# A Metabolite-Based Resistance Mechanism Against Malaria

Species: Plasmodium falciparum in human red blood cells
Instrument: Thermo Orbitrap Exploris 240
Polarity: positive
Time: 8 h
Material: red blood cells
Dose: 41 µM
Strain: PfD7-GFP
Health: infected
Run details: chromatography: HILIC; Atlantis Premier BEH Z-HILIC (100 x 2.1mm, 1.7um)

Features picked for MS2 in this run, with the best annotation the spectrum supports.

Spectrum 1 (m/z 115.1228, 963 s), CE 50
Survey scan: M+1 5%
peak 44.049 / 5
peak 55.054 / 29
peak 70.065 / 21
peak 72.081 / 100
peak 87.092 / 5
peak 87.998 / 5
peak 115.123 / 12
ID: C6H15N2+; most likely C6H14N2 as [M+H]+. No structure assigned.
Peak formulas, by exact mass: 115.123: precursor; 87.092: C4H11N2+ (loss of C2H4); 72.081: C4H10N+ (loss of C2H5N); 70.065: C4H8N+ (loss of C2H7N); 55.054: C4H7+ (loss of C2H8N2); 44.049: C2H6N+ (loss of C4H9N)
Chance of each structure for C6H14N2 [M+H]+: 2,4,5-trimethylimidazolidine, CC1NC(C)C(C)N1 0.05; 2-methyl-1,3-diazepane, CC1NCCCCN1 0.04; N'-ethenylbutane-1,4-diamine, C=CNCCCCN 0.04; 2-(aziridin-1-yl)-2-methylpropan-1-amine, CC(C)(CN)N1CC1 0.03; something else 0.84

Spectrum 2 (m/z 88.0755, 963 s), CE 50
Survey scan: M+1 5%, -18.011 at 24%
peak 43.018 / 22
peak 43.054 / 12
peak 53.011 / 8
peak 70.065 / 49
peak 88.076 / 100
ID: C4H10NO+; most likely C4H9NO as [M+H]+. No structure assigned.
Peak formulas, by exact mass: 88.076: precursor; 70.065: C4H8N+ (loss of H2O); 43.054: C3H7+ (loss of CH3NO); 43.018: C2H3O+ (loss of C2H7N)
Chance of each structure for C4H9NO [M+H]+: 3-aminobutan-2-one, CC(=O)C(C)N 0.19; something else 0.81

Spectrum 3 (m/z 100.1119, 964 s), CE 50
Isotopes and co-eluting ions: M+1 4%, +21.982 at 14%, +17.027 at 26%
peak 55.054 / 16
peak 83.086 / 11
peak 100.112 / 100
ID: Composition C6H14N+; not identified further.
Peak formulas, by exact mass: 100.112: precursor; 83.086: C6H11+ (loss of NH3); 55.054: C4H7+ (loss of C2H7N)

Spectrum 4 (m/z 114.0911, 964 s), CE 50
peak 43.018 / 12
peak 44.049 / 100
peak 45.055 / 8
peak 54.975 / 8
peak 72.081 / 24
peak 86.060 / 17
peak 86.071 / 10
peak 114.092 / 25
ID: Composition C6H12NO+; not identified further.
Peak formulas, by exact mass: 114.092: precursor; 86.060: C4H8NO+ (loss of C2H4); 72.081: C4H10N+ (loss of C2H2O); 44.049: C2H6N+ (loss of C4H6O); 43.018: C2H3O+ (loss of C4H9N)

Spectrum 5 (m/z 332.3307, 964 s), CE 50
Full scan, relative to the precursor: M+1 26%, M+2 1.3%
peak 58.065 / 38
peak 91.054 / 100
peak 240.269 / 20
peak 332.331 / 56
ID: [M]+ of C23H42N: Benzyl-dimethyl-tetradecylammonium, CCCCCCCCCCCCCC[N+](C)(C)Cc1ccccc1, or an isomer much like it.
Peak formulas, by exact mass: 332.331: precursor; 240.269: C16H34N+ (loss of C7H8); 91.054: C7H7+; 58.065: C3H8N+
Chance of each structure for C23H42N [M]+: Benzyl-dimethyl-tetradecylammonium, CCCCCCCCCCCCCC[N+](C)(C)Cc1ccccc1 0.96; something else 0.04

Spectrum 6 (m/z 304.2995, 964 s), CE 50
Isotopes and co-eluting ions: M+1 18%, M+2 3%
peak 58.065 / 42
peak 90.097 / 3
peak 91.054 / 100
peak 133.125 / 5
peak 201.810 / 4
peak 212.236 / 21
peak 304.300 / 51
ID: [M]+ of C21H38N: Benzododecinium, CCCCCCCCCCCC[N+](C)(C)Cc1ccccc1, or an isomer much like it.
Peak formulas, by exact mass: 304.300: precursor; 212.236: C14H30N+ (loss of C7H8); 91.054: C7H7+; 58.065: C3H8N+
Chance of each structure for C21H38N [M]+: Benzododecinium, CCCCCCCCCCCC[N+](C)(C)Cc1ccccc1 0.97; something else 0.03

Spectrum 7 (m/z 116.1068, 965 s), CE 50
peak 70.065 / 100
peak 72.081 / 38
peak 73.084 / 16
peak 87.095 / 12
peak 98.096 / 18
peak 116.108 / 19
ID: Composition C6H14NO+; not identified further.
Peak formulas, by exact mass: 116.108: precursor; 98.096: C6H12N+ (loss of H2O); 72.081: C4H10N+ (loss of C2H4O); 70.065: C4H8N+ (loss of C2H6O)

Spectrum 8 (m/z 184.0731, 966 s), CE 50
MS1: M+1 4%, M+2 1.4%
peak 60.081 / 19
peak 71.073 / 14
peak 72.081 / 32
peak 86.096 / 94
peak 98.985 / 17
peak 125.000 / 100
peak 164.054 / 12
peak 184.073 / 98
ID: Composition C5H15NO4P+; not identified further.
Peak formulas, by exact mass: 184.073: precursor; 125.000: C2H6O4P+ (loss of C3H9N); 98.985: H4O4P+ (loss of C5H11N); 86.096: C5H12N+ (loss of H3PO4); 72.081: C4H10N+; 60.081: C3H10N+

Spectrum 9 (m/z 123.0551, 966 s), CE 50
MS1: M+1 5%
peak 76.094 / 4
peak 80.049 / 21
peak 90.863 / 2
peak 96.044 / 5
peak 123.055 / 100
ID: C6H7N2O+; most likely C6H6N2O as [M+H]+. No structure assigned.
Peak formulas, by exact mass: 123.055: precursor; 96.044: C5H6NO+ (loss of HCN); 80.049: C5H6N+ (loss of HNCO)
Chance of each structure for C6H6N2O [M+H]+: Nicotinamide, NC(=O)c1cccnc1 0.49; Isonicotinamide, NC(=O)c1ccncc1 0.36; something else 0.15

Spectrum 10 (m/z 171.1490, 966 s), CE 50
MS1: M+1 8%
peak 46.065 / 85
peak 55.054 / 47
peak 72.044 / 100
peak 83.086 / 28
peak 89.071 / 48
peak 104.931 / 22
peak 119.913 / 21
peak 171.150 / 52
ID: Best structure, with high confidence: 3-Cyclohexyl-1,1-dimethylurea, CN(C)C(=O)NC1CCCCC1 (C9H18N2O, [M+H]+).
Peak formulas, by exact mass: 171.150: precursor; 89.071: C3H9N2O+ (loss of C6H10); 83.086: C6H11+ (loss of C3H8N2O); 72.044: C3H6NO+ (loss of C6H13N); 55.054: C4H7+; 46.065: C2H8N+
Chance of each structure for C9H18N2O [M+H]+: 3-Cyclohexyl-1,1-dimethylurea, CN(C)C(=O)NC1CCCCC1 0.92; something else 0.08

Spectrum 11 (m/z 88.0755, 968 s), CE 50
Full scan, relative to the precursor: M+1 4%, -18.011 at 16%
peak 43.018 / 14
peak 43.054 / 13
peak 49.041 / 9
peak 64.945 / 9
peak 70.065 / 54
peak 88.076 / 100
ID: Composition C4H10NO+; not identified further.
Peak formulas, by exact mass: 88.076: precursor; 70.065: C4H8N+ (loss of H2O); 43.054: C3H7+ (loss of CH3NO); 43.018: C2H3O+ (loss of C2H7N)

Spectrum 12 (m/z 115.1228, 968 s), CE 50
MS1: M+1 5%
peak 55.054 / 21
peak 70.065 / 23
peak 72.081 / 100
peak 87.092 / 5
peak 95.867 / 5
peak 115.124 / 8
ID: C6H15N2+; most likely C6H14N2 as [M+H]+. No structure assigned.
Peak formulas, by exact mass: 115.124: precursor; 87.092: C4H11N2+ (loss of C2H4); 72.081: C4H10N+ (loss of C2H5N); 70.065: C4H8N+ (loss of C2H7N); 55.054: C4H7+ (loss of C2H8N2)
Chance of each structure for C6H14N2 [M+H]+: 2,4,5-trimethylimidazolidine, CC1NC(C)C(C)N1 0.05; 2-methyl-1,3-diazepane, CC1NCCCCN1 0.04; N'-ethenylbutane-1,4-diamine, C=CNCCCCN 0.04; 2-(aziridin-1-yl)-2-methylpropan-1-amine, CC(C)(CN)N1CC1 0.03; something else 0.84

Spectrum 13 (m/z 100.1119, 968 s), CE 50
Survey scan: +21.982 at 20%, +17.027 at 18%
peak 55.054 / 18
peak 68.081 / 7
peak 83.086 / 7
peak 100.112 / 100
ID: Composition C6H14N+; not identified further.
Peak formulas, by exact mass: 100.112: precursor; 83.086: C6H11+ (loss of NH3); 55.054: C4H7+ (loss of C2H7N)

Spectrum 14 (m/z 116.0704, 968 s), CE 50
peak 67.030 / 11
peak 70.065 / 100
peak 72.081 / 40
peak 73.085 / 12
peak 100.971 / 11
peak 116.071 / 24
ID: Best structure, with high confidence: Proline, O=C(O)C1CCCN1 (C5H9NO2, [M+H]+).
Peak formulas, by exact mass: 116.071: precursor; 72.081: C4H10N+ (loss of CO2); 70.065: C4H8N+ pyrrolinium (proline/pyrrolidine immonium)
Chance of each structure for C5H9NO2 [M+H]+: Proline, O=C(O)C1CCCN1 0.94; something else 0.06

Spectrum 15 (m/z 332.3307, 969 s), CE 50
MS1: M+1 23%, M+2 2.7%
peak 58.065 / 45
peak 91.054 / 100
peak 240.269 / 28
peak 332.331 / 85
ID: [M]+ of C23H42N: Benzyl-dimethyl-tetradecylammonium, CCCCCCCCCCCCCC[N+](C)(C)Cc1ccccc1, or an isomer much like it.
Peak formulas, by exact mass: 332.331: precursor; 240.269: C16H34N+ (loss of C7H8); 91.054: C7H7+; 58.065: C3H8N+
Chance of each structure for C23H42N [M]+: Benzyl-dimethyl-tetradecylammonium, CCCCCCCCCCCCCC[N+](C)(C)Cc1ccccc1 0.97; something else 0.03

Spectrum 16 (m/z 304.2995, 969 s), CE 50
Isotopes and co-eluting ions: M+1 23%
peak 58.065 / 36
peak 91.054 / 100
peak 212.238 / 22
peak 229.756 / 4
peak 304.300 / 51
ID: [M]+ of C21H38N: Benzododecinium, CCCCCCCCCCCC[N+](C)(C)Cc1ccccc1, or an isomer much like it.
Peak formulas, by exact mass: 304.300: precursor; 212.238: C14H30N+ (loss of C7H8); 91.054: C7H7+; 58.065: C3H8N+
Chance of each structure for C21H38N [M]+: Benzododecinium, CCCCCCCCCCCC[N+](C)(C)Cc1ccccc1 0.97; something else 0.03

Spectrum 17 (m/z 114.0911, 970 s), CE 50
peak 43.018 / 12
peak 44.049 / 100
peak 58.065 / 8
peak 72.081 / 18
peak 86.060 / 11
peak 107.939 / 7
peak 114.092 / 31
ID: Composition C6H12NO+; not identified further.
Peak formulas, by exact mass: 114.092: precursor; 86.060: C4H8NO+ (loss of C2H4); 72.081: C4H10N+ (loss of C2H2O); 58.065: C3H8N+ (loss of C3H4O); 44.049: C2H6N+ (loss of C4H6O); 43.018: C2H3O+ (loss of C4H9N)

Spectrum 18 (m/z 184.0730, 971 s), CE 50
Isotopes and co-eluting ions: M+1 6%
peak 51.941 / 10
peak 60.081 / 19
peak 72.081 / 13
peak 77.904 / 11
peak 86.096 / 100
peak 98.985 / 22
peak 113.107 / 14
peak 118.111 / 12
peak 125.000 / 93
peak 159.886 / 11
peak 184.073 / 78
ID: Best structure, with high confidence: Phosphocholine, C[N+](C)(C)CCOP(=O)([O-])O (C5H15NO4P, [M]+).
Peak formulas, by exact mass: 184.073: precursor; 125.000: C2H6O4P+ (loss of C3H9N); 98.985: H4O4P+ (loss of C5H11N); 86.096: C5H12N+ (loss of H3PO4); 72.081: C4H10N+; 60.081: C3H10N+ protonated trimethylamine
Chance of each structure for C5H14NO4P [M]+: Phosphocholine, C[N+](C)(C)CCOP(=O)([O-])O 0.95; something else 0.05

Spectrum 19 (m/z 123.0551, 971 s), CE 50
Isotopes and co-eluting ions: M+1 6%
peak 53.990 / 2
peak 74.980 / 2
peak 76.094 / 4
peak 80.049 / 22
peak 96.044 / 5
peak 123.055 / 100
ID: C6H7N2O+; most likely C6H6N2O as [M+H]+. No structure assigned.
Peak formulas, by exact mass: 123.055: precursor; 96.044: C5H6NO+ (loss of HCN); 80.049: C5H6N+ (loss of HNCO)
Chance of each structure for C6H6N2O [M+H]+: Nicotinamide, NC(=O)c1cccnc1 0.30; Isonicotinamide, NC(=O)c1ccncc1 0.30; something else 0.40

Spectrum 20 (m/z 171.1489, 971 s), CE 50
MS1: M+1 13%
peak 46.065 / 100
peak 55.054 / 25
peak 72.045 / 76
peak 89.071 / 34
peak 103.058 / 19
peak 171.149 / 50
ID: C9H19N2O+; most likely C9H18N2O as [M+H]+. No structure assigned.
Peak formulas, by exact mass: 171.149: precursor; 89.071: C3H9N2O+ (loss of C6H10); 72.045: C3H6NO+ (loss of C6H13N); 55.054: C4H7+; 46.065: C2H8N+
Chance of each structure for C9H18N2O [M+H]+: 3-Cyclohexyl-1,1-dimethylurea, CN(C)C(=O)NC1CCCCC1 0.31; something else 0.69

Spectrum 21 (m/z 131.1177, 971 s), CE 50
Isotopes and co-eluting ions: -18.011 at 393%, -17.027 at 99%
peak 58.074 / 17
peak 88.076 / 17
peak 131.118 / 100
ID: Composition C6H15N2O+; not identified further.
Peak formulas, by exact mass: 131.118: precursor; 88.076: C4H10NO+ (loss of C2H5N)

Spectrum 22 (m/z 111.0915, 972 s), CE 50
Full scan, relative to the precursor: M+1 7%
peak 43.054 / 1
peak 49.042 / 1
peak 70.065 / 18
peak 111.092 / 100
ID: Composition C6H11N2+; not identified further.
Peak formulas, by exact mass: 111.092: precursor; 70.065: C4H8N+ (loss of C2H3N); 43.054: C3H7+ (loss of C3H4N2)

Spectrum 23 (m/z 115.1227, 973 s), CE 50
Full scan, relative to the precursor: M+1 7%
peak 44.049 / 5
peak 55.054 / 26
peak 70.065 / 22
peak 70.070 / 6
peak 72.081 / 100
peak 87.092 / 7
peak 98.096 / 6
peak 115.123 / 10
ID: C6H15N2+; most likely C6H14N2 as [M+H]+. No structure assigned.
Peak formulas, by exact mass: 115.123: precursor; 98.096: C6H12N+ (loss of NH3); 87.092: C4H11N2+ (loss of C2H4); 72.081: C4H10N+ (loss of C2H5N); 70.065: C4H8N+ (loss of C2H7N); 55.054: C4H7+ (loss of C2H8N2); 44.049: C2H6N+ (loss of C4H9N)
Chance of each structure for C6H14N2 [M+H]+: 2,4,5-trimethylimidazolidine, CC1NC(C)C(C)N1 0.05; 2-methyl-1,3-diazepane, CC1NCCCCN1 0.04; N'-ethenylbutane-1,4-diamine, C=CNCCCCN 0.04; 2-(aziridin-1-yl)-2-methylpropan-1-amine, CC(C)(CN)N1CC1 0.03; something else 0.84

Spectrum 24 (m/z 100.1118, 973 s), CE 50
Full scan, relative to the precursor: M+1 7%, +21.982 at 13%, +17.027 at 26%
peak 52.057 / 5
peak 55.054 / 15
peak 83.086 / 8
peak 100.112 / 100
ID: Composition C6H14N+; not identified further.
Peak formulas, by exact mass: 100.112: precursor; 83.086: C6H11+ (loss of NH3); 55.054: C4H7+ (loss of C2H7N)

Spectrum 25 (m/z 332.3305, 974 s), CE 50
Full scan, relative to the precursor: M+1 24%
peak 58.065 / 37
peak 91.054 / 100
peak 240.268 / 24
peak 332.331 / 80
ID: [M]+ of C23H42N: Benzyl-dimethyl-tetradecylammonium, CCCCCCCCCCCCCC[N+](C)(C)Cc1ccccc1, or an isomer much like it.
Peak formulas, by exact mass: 332.331: precursor; 240.268: C16H34N+ (loss of C7H8); 91.054: C7H7+; 58.065: C3H8N+
Chance of each structure for C23H42N [M]+: Benzyl-dimethyl-tetradecylammonium, CCCCCCCCCCCCCC[N+](C)(C)Cc1ccccc1 0.97; something else 0.03
